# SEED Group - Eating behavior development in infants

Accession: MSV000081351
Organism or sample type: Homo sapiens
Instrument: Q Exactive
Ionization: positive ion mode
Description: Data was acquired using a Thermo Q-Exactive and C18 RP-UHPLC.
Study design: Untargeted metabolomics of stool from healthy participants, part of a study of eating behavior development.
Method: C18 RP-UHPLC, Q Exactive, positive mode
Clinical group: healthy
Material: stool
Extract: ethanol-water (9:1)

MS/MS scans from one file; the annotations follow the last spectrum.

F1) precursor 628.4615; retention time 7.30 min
HIGH | 255.2316 [C16H31O2+]
MID | 89.0597 [C4H9O2+] 256.2349
LOW | 87.0441 [C4H7O2+] 131.0701 133.0859
F2) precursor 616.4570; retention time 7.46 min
HIGH | 81.0700 [C6H9+] 87.0441 [C4H7O2+] 89.0597 90.0549 [C3H8NO2+] 95.0855 [C7H11+] 107.0854 [C8H11+] 109.1012 [C8H13+] 121.1011 [C9H13+] 133.0859 135.1167 [C10H15+]
F3) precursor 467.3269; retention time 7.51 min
HIGH | 159.0917 [C10H11N2+] 188.0706 [C11H10NO2+] 205.0971 [C11H13N2O2+] 255.2317 [C16H31O2+] 407.2774
MID | 95.0855 [C7H11+] 109.1012 [C8H13+] 121.1012 [C9H13+] 227.2006 [C14H27O2+] 256.2349
F4) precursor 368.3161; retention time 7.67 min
HIGH | 60.0448 [C2H6NO+] 368.3163 [C22H42NO3+ (precursor)]
MID | 69.0701 [C5H9+] 81.0699 [C6H9+] 83.0856 [C6H11+] 95.0855 [C7H11+] 97.1011 [C7H13+] 142.1590 [C9H20N+] 308.2939 [C20H38NO+ loss of C2H4O2] 326.3048 [C20H40NO2+ loss of C2H2O]
F5) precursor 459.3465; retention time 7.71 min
HIGH | 165.0910 [C10H13O2+]
MID | 149.0961 [C10H13O+] 205.1222 [C13H17O2+]
LOW | 69.0701 [C5H9+] 81.0700 [C6H9+] 95.0854 [C7H11+] 109.1011 [C8H13+] 177.0908 [C11H13O2+] 191.1065 [C12H15O2+] 441.3362 [C29H45O3+ loss of H2O]
F6) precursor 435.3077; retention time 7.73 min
HIGH | 435.3079 [C24H44NaO5+ (precursor)]
MID | 98.9841
LOW | 57.0703 [C4H9+] 71.0857 [C5H11+] 81.0701 [C6H9+] 89.0597 95.0854 [C7H11+] 152.0702 269.2477 [C17H33O2+] 375.2874 [C22H40NaO3+ loss of C2H4O2]
F7) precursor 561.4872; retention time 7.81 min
HIGH | 67.0546 [C5H7+] 69.0701 [C5H9+] 81.0700 [C6H9+] 83.0856 [C6H11+] 89.0598 95.0855 [C7H11+] 109.1011 [C8H13+] 307.2622 [C20H35O2+] 561.4871 [C36H65O4+ (precursor)]
MID | 121.1012 [C9H13+]
F8) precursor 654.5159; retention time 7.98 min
HIGH | 283.2627 [C18H35O2+]
MID | 89.0597 133.0860 284.2660 587.4135
LOW | 59.0496 [C3H7O+] 81.0701 [C6H9+] 87.0442 [C4H7O2+] 177.1122 311.2941 [C20H39O2+]
F9) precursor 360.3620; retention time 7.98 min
HIGH | 119.0855 [C9H11+] 360.3626 [C25H46N+ (precursor)]
MID | 240.2685 [C16H34N+]
LOW | 58.0656 [C3H8N+] 91.0542 120.0889 242.2841
F10) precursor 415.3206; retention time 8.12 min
HIGH | 253.1948 [C19H25+] 271.2052 [C19H27O+]
MID | 69.0702 89.0597 121.1011 [C9H13+] 125.0959 147.1167 [C11H15+] 157.1012 [C12H13+] 159.1168 [C12H15+] 415.3190 [C27H43O3+ (precursor)]
F11) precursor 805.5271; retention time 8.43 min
HIGH | 805.5275 [C40H78NaO14+ (precursor)]
MID | 89.0597 [C4H9O2+] 495.2411
LOW | 57.0703 [C4H9+] 71.0858 [C5H11+] 87.0442 [C4H7O2+] 121.1013 [C9H13+] 133.0858 375.2017 [C18H31O8+] 437.2375
F12) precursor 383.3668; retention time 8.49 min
HIGH | 81.0700 [C6H9+] 95.0855 [C7H11+] 109.1012 [C8H13+] 135.1167 [C10H15+] 147.1167 [C11H15+] 149.1325 [C11H17+] 161.1325 [C12H17+] 383.3678 [C28H47+ (precursor)]
MID | 121.1010 [C9H13+] 175.1482 [C13H19+]
F13) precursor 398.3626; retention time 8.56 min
HIGH | 86.0965 [C5H12N+] 132.1017 [C6H14NO2+]
LOW | 69.0702 71.0858 [C5H11+] 73.0285 81.0699 [C6H9+] 89.0599 95.0856 [C7H11+] 133.0859 381.3517
F14) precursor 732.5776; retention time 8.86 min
HIGH | 414.3007 [C26H40NO3+]
MID | 76.0396 [C2H6NO2+] 158.0811 [C7H12NO3+] 215.1792 [C16H23+] 227.2012 [C14H27O2+] 321.2575 [C24H33+] 339.2688 [C24H35O+] 415.3046
LOW | 135.1165 [C10H15+] 211.1486 [C16H19+]
F15) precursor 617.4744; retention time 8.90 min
HIGH | 617.4762 [C36H66NaO6+ (precursor)]
MID | 335.2183 [C18H32NaO4+]
LOW | 59.0496 [C3H7O+] 89.0596 95.0854 [C7H11+] 133.0863 237.9697 317.2093 336.2240 550.8528

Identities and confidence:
F1 (628.4615): Ion C31H66NO11+, likely [M+NH4]+ of C31H62O11; structure open.
Ranked candidates for C31H62O11 [M+NH4]+: 0.07 CCCCCCCCCCCCCC(=O)OCCOCCOCCOCC(O)COCCOCCOCCOCCO (in silico); 0.06 CCCCCCCCCCCCCC(=O)OCCOCCOCCOCCOCC(O)COCCOCCOCCO (in silico); 0.87 something else
F2 (616.4570): Tentative composition C37H62NO6+.
F3 (467.3269): [M+H]+ of FA 18:2 amide of tryptophan, C29H42N2O3; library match, given at the level the spectrum supports. The chain is known only by its carbons and double bonds. Class: N-acyl amide.
F4 (368.3161): The ion is C22H42NO3+.
F5 (459.3465): The ion is C29H47O4+. Likely class: Prenol lipids.
F6 (435.3077): Ion C24H44NaO5+, likely [M+Na]+ of C24H44O5; structure open.
F7 (561.4872): The ion is C36H65O4+.
F8 (654.5159): Ion C34H72NO10+, likely [M+NH4]+ of C34H68O10; structure open.
Ranked candidates for C34H68O10 [M+NH4]+: 0.30 CCCCCCCCCCCCCCCC(=O)OCCOCCOCCOCCOCCOCCOCCOCCOCC; 0.23 CCCCCCCCCCCCCCCCCC(=O)OCCOCCOCCOCCOCCOCCOCCOCCO; 0.47 something else
F9 (360.3620): The ion is C25H46N+. Likely class: Benzene and substituted derivatives.
F10 (415.3206): Formula C27H42O3, ion [M+H]+. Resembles diosgenin (CC1CCC2(OC1)OC1CC3C4CC=C5CC(O)CCC5(C)C4CCC3(C)C1C2C) but not peak for peak; possibly an isomer. Belongs to Lipids and lipid-like molecules / Prenol lipids.
F11 (805.5271): Ion C40H78NaO14+, likely [M+Na]+ of C40H78O14; structure open.
Ranked candidates for C40H78O14 [M+Na]+: 0.48 CCCCCCCCCCCCCCCCCC(=O)OCCOCCOCCOCCOCCOCCOCCOCCOCCOCCOCC(=O)O; 0.52 something else
F12 (383.3668): The ion is C28H47+. Likely class: Steroids and steroid derivatives.
Ranked candidates: 0.26 Campesterol, CC(C)C(C)CCC(C)C1CCC2C3CC=C4CC(O)CCC4(C)C3CCC12C as [M+H-H2O]+; 0.04 6alpha-hydroxycampestanol, CC(C)C(C)CCC(C)C1CCC2C3CC(O)C4CC(O)CCC4(C)C3CCC12C as [M+H-2H2O]+; 0.70 something else
F13 (398.3626): [M+H]+ of C24H47NO3; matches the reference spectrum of CCCCCCCCCCCCCCCCCC(=O)NC(CC(C)C)C(=O)O. Chain, branch and double-bond positions are not determined.
F14 (732.5776): Ion C44H78NO7+, likely [M+H]+ of C44H77NO7; structure open.
Ranked candidates for C44H77NO7 [M+H]+: 0.22 CCCCCCC(O)CCCCCCCCCCC(=O)OC1CCC2(C)C(CCC3C2CC(O)C2(C)C(C(C)CCC(=O)NCC(=O)O)CCC32)C1 (in silico); 0.78 something else
F15 (617.4744): Ion C36H66NaO6+, likely [M+Na]+ of C36H66O6; structure open.
